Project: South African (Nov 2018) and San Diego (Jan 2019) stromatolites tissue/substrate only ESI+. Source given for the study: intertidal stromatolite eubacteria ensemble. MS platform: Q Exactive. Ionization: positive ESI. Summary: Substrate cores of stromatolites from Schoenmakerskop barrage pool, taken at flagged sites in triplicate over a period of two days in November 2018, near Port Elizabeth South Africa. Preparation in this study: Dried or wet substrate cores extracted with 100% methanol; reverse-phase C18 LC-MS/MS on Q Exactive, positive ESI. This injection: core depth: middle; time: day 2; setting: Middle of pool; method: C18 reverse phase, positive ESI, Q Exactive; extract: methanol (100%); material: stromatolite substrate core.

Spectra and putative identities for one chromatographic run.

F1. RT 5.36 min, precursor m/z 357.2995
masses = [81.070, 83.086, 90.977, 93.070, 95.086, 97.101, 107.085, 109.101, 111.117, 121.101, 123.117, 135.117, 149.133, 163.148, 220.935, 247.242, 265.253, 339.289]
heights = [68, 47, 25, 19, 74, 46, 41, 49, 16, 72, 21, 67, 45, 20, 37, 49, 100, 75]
label = ["C6H9+", "C6H11+", "", "C7H9+", "C7H11+", "C7H13+", "C8H11+", "C8H13+", "C8H15+", "", "C9H15+", "C10H15+", "C11H17+", "C12H19+", "", "C18H31+", "C18H33O+ loss of C3H8O3", "C21H39O3+ loss of H2O"]
Annotation: C21H40O4, seen as [M+H]+: MG 18:1. (monoacylglycerol)

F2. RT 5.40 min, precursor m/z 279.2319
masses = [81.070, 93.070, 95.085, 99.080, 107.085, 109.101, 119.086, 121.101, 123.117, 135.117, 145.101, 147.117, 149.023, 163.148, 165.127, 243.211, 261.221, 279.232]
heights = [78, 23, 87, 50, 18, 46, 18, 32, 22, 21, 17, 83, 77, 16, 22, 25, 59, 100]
label = ["C6H9+", "C7H9+", "C7H11+", "C6H11O+", "C8H11+", "C8H13+", "C9H11+", "", "C9H15+", "C10H15+", "C11H13+", "C11H15+", "", "C12H19+", "C11H17O+", "C18H27+ loss of 2 H2O", "C18H29O+ loss of H2O", "C18H31O2+ precursor"]
Annotation: Composition C18H31O2+; not identified further.

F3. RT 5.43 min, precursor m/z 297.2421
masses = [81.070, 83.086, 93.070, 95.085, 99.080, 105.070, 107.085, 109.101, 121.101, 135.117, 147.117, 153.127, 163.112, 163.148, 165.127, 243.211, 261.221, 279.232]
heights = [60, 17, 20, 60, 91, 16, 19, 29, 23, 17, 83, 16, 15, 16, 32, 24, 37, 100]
label = ["C6H9+", "C6H11+", "C7H9+", "C7H11+", "C6H11O+", "C8H9+", "C8H11+", "C8H13+", "", "C10H15+", "C11H15+", "C10H17O+", "C11H15O+", "C12H19+", "C11H17O+", "C18H27+ loss of 3 H2O", "C18H29O+ loss of 2 H2O", "C18H31O2+ loss of H2O"]
Annotation: Composition C18H33O3+; not identified further.

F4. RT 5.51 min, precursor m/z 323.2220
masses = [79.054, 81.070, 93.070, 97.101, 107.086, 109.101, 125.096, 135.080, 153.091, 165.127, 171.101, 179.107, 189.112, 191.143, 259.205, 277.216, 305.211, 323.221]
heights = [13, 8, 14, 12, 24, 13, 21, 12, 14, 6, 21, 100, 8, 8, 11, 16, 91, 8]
label = ["C6H7+", "C6H9+", "C7H9+", "C7H13+", "C8H11+", "C8H13+", "C8H13O+", "C9H11O+", "C9H13O2+", "C11H17O+", "C9H15O3+", "C11H15O2+", "C9H17O4+", "C13H19O+", "C18H27O+ loss of CH2O2 + H2O", "C18H29O2+ loss of CH2O2", "C19H29O3+ loss of H2O", "C19H31O4+ precursor"]
Annotation: C19H31O4+; most likely C19H30O4 as [M+H]+. No structure assigned. Class: Fatty Acyls.

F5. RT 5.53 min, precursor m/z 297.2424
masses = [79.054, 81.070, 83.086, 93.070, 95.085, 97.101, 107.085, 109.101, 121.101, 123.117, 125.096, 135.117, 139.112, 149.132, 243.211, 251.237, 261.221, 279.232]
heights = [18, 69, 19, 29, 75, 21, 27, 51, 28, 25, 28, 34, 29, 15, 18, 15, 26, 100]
label = ["C6H7+", "C6H9+", "C6H11+", "C7H9+", "C7H11+", "C7H13+", "C8H11+", "C8H13+", "", "C9H15+", "C8H13O+", "C10H15+", "C9H15O+", "C11H17+", "C18H27+ loss of 3 H2O", "C17H31O+ loss of CH2O2", "C18H29O+ loss of 2 H2O", "C18H31O2+ loss of H2O"]
Annotation: Composition C18H33O3+; not identified further.

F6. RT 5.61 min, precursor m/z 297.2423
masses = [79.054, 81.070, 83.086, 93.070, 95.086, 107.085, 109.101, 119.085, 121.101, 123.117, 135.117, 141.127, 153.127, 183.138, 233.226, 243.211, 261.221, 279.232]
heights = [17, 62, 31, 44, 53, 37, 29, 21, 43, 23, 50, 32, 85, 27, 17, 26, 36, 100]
label = ["C6H7+", "C6H9+", "C6H11+", "C7H9+", "C7H11+", "C8H11+", "C8H13+", "C9H11+", "", "C9H15+", "C10H15+", "C9H17O+", "C10H17O+", "C11H19O2+", "C17H29+ loss of CH2O2 + H2O", "C18H27+ loss of 3 H2O", "C18H29O+ loss of 2 H2O", "C18H31O2+ loss of H2O"]
Annotation: Composition C18H33O3+; not identified further. Class: Fatty Acyls.

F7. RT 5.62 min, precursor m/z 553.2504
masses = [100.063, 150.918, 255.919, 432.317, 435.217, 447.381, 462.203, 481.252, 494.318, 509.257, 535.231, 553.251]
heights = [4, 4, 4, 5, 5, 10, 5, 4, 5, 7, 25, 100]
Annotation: No confident match or formula.

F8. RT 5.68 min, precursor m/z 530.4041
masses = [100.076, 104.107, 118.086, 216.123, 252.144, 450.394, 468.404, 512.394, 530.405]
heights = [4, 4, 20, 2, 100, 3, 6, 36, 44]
label = ["", "C5H14NO+", "C5H12NO2+", "", "C10H22NO6+", "", "C28H54NO4+ loss of CH2O3", "C29H54NO6+ loss of H2O", "C29H56NO7+ precursor"]
Annotation: Composition C29H56NO7+; not identified further.
Chance of each structure for C29H55NO7 [M+H]+: CCCCCCCCCC=CCCCCCCCC(=O)OCC(O)COC(OCC[N+](C)(C)C)C(=O)[O-], p=37% | something else, p=63%

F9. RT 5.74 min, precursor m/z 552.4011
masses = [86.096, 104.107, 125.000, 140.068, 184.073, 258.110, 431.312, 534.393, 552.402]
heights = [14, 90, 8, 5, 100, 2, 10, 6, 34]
label = ["C5H12N+", "C5H14NO+", "C2H6O4P+", "", "C5H15NO4P+", "", "", "C28H57NO6P+ loss of H2O", "C28H59NO7P+ precursor"]
Annotation: Fragments are those of a lysophosphatidylcholine. Mass fits LPC 20:0, C28H58NO7P, as [M+H]+.

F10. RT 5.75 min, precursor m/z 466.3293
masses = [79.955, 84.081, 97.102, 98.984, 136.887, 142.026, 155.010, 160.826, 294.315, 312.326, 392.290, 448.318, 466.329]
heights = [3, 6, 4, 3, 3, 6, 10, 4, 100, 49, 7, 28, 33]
label = ["", "C5H10N+", "", "", "", "C2H9NO4P+", "C3H8O5P+", "", "C20H40N+", "C20H42NO+", "", "C23H47NO5P+ loss of H2O", "C23H49NO6P+ precursor"]
Annotation: C23H49NO6P+; most likely C23H48NO6P as [M+H]+. No structure assigned. Class: Glycerophospholipids.

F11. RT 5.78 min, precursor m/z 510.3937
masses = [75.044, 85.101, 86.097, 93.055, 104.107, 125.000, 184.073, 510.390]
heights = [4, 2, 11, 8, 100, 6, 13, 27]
label = ["C3H7O2+", "C6H13+", "C5H12N+", "", "C5H14NO+", "C2H6O4P+", "C5H15NO4P+", "C26H57NO6P+ precursor"]
Annotation: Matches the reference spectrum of LPC O-18:0: C26H56NO6P, ion [M+H]+. (ether lysophosphatidylcholine)

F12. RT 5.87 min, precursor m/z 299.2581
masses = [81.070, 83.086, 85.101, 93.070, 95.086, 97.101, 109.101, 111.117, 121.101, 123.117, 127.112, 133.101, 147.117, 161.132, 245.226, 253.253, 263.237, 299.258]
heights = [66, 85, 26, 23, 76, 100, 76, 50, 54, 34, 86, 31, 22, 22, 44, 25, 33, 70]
label = ["C6H9+", "C6H11+", "C6H13+", "C7H9+", "C7H11+", "C7H13+", "C8H13+", "C8H15+", "", "C9H15+", "C8H15O+", "C10H13+", "C11H15+", "C12H17+", "C18H29+ loss of 3 H2O", "", "C18H31O+ loss of 2 H2O", "C18H35O3+ precursor"]
Annotation: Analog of FA 18:2; mass difference +18.0106, +H2O. (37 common, 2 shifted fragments) That gives C18H35O3+. Probably water added: a hydrated form, or a less dehydrated ion of the same compound; the site is not known. The link is tentative.

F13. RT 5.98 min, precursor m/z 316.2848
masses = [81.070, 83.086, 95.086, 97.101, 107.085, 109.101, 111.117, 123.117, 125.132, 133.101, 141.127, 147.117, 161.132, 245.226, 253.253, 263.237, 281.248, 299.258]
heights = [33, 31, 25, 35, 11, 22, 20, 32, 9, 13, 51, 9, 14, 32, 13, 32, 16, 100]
label = ["C6H9+", "C6H11+", "C7H11+", "C7H13+", "C8H11+", "C8H13+", "C8H15+", "C9H15+", "C9H17+", "C10H13+", "C9H17O+", "C11H15+", "C12H17+", "C18H29+ loss of H9NO3", "C17H33O+ loss of CH5NO2", "C18H31O+ loss of 2 H2O + NH3", "C18H33O2+ loss of H2O + NH3", "C18H35O3+ loss of NH3"]
Annotation: C18H38NO3+; most likely C18H34O3 as [M+NH4]+. No structure assigned. Class: Fatty Acyls.
Chance of each structure for C18H34O3 [M+NH4]+: FA 18:1+1O, CCCCCCCCC1OC1CCCCCCCC(=O)O, p=29% | 10-Oxooctadecanoic acid, CCCCCCCCC(=O)CCCCCCCCC(=O)O, p=25% | 9-Oxooctadecanoic acid, CCCCCCCCCC(=O)CCCCCCCC(=O)O, p=4% | something else, p=42%

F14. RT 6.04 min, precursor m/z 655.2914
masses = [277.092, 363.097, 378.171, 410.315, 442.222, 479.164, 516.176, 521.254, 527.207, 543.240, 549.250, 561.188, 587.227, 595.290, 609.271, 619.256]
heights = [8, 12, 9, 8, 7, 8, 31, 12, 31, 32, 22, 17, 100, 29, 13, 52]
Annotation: Unassigned.

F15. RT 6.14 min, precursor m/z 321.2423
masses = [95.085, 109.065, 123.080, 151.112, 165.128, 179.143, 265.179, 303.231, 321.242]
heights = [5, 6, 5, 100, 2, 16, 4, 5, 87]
label = ["C7H11+", "C7H9O+", "C8H11O+", "C10H15O+", "", "C12H19O+", "C16H25O3+ loss of C4H8", "C20H31O2+ loss of H2O", "C20H33O3+ precursor"]
Annotation: Composition C20H33O3+; not identified further.

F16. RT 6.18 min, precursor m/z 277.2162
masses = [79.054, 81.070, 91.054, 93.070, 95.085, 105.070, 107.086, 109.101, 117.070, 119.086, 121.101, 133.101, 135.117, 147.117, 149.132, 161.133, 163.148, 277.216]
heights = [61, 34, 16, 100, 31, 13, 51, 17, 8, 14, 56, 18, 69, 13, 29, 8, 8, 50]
label = ["C6H7+", "C6H9+", "C7H7+", "C7H9+", "C7H11+", "C8H9+", "C8H11+", "C8H13+", "C9H9+", "C9H11+", "", "C10H13+", "C10H15+", "C11H15+", "C11H17+", "C12H17+", "C12H19+", "C18H29O2+ precursor"]
Annotation: Composition C18H29O2+; not identified further.

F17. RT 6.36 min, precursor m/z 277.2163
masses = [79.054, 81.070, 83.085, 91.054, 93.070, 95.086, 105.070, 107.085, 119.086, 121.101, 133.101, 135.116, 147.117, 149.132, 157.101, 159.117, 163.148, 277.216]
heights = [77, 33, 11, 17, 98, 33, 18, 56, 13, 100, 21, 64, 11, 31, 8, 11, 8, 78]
label = ["C6H7+", "C6H9+", "C6H11+", "C7H7+", "C7H9+", "C7H11+", "C8H9+", "C8H11+", "C9H11+", "", "C10H13+", "C10H15+", "C11H15+", "C11H17+", "", "C12H15+", "C12H19+", "C18H29O2+ precursor"]
Annotation: Composition C18H29O2+; not identified further.

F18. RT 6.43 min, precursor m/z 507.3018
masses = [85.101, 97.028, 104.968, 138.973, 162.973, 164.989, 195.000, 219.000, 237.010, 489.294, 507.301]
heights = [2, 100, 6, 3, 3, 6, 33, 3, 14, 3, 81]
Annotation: No annotation.

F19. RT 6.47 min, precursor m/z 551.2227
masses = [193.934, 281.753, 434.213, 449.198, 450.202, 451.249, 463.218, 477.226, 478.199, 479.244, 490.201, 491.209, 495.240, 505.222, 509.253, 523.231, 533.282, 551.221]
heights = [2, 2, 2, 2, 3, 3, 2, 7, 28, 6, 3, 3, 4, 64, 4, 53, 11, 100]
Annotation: No confident match or formula.

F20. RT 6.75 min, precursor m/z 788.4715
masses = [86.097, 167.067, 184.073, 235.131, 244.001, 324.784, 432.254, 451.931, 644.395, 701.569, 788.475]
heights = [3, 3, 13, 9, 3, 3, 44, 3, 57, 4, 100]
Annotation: No confident match or formula.

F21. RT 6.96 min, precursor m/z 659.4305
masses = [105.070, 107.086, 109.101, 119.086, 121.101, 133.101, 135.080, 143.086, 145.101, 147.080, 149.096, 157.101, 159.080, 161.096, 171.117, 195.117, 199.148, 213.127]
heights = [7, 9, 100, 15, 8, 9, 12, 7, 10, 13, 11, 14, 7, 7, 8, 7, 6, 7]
label = ["C8H9+", "C8H11+", "C8H13+", "C9H11+", "", "C10H13+", "C9H11O+", "C11H11+", "C11H13+", "C10H11O+", "C10H13O+", "C12H13+", "C11H11O+", "C11H13O+", "C13H15+", "C15H15+", "C15H19+", "C15H17O+"]
Annotation: [M+H]+ of Fucoxanthin (C42H58O6); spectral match. O=C(C)OC1CC(C)(C)C(=C=CC(C)=CC=CC(C)=CC=CC=C(C)C=CC=C(C)C(=O)CC23OC2(C)CC(O)CC3(C)C)C(C)(O)C1. Belongs to Lipids and lipid-like molecules / Prenol lipids.

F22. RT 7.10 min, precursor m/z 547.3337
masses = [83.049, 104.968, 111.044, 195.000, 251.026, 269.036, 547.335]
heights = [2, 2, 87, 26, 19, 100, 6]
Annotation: Unassigned.

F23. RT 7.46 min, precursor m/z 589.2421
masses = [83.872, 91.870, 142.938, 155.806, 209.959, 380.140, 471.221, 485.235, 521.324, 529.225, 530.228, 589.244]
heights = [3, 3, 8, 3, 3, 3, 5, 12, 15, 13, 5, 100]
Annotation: No confident match or formula.

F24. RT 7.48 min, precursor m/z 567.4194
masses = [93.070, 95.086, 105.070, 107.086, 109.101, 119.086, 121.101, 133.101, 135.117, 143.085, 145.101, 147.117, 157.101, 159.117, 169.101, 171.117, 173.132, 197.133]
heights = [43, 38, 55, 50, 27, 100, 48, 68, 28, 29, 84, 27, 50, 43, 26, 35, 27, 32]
label = ["C7H9+", "C7H11+", "C8H9+", "C8H11+", "C8H13+", "C9H11+", "", "C10H13+", "C10H15+", "C11H11+", "C11H13+", "C11H15+", "C12H13+", "C12H15+", "C13H13+", "C13H15+", "C13H17+", "C15H17+"]
Annotation: C40H55O2+; most likely C40H54O2 as [M+H]+. No structure assigned. Class: Prenol lipids.
Chance of each structure for C40H54O2 [M+H]+: Diatoxanthin, CC(C#CC1=C(C)CC(O)CC1(C)C)=CC=CC(C)=CC=CC=C(C)C=CC=C(C)C=CC1=C(C)CC(O)CC1(C)C, p=11% | something else, p=89%

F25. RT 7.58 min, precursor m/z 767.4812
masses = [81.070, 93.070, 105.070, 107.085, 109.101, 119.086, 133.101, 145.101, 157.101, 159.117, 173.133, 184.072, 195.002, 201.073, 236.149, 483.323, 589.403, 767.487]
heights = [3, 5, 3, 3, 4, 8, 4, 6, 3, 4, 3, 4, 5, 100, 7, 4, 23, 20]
label = ["", "C7H9+", "", "", "C8H13+", "C9H11+", "C10H13+", "C11H13+", "", "", "", "", "", "C7H14NaO5+", "", "", "C40H54NaO2+", "C47H68NaO7+ precursor"]
Annotation: C47H68NaO7+; most likely C47H68O7 as [M+Na]+. No structure assigned. Class: Prenol lipids.

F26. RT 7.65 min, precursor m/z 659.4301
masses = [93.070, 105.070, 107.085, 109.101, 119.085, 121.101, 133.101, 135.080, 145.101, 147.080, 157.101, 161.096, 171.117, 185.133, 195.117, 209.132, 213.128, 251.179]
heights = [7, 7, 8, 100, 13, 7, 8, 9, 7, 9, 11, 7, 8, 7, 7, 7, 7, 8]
label = ["C7H9+", "C8H9+", "C8H11+", "C8H13+", "C9H11+", "", "C10H13+", "C9H11O+", "C11H13+", "C10H11O+", "C12H13+", "C11H13O+", "C13H15+", "C14H17+", "C15H15+", "C16H17+", "C15H17O+", "C19H23+"]
Annotation: Neutral formula C42H58O6 ([M+H]+); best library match Fucoxanthin, SMILES CC(=O)OC1CC(C)(C)C(=C=CC(C)=CC=CC(C)=CC=CC=C(C)C=CC=C(C)C(=O)CC23OC2(C)CC(O)CC3(C)C)C(C)(O)C1. Class: Prenol lipids.

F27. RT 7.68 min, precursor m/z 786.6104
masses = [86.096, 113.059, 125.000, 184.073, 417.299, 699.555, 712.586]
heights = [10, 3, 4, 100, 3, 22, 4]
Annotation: No annotation.

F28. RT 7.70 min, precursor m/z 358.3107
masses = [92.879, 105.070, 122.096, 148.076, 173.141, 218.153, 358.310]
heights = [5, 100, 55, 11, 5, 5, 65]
label = ["", "C8H9+", "C8H12N+", "C9H10NO+", "", "C14H20NO+", "C24H40NO+ precursor"]
Annotation: C24H40NO+; most likely C24H39NO as [M+H]+. No structure assigned.

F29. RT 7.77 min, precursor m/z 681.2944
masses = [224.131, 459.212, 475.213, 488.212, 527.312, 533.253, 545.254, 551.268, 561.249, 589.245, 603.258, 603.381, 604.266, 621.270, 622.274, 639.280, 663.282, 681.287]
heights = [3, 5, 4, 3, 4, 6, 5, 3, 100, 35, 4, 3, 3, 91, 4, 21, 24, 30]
label = ["", "", "", "", "", "", "", "", "", "", "", "", "", "C33H38FN4O7+ loss of C2H4O2", "", "C33H40FN4O8+ loss of C2H2O", "C35H40FN4O8+ loss of H2O", "C35H42FN4O9+ precursor"]
Annotation: Best formula C35H41FN4O9 as [M+H]+; not identified further.
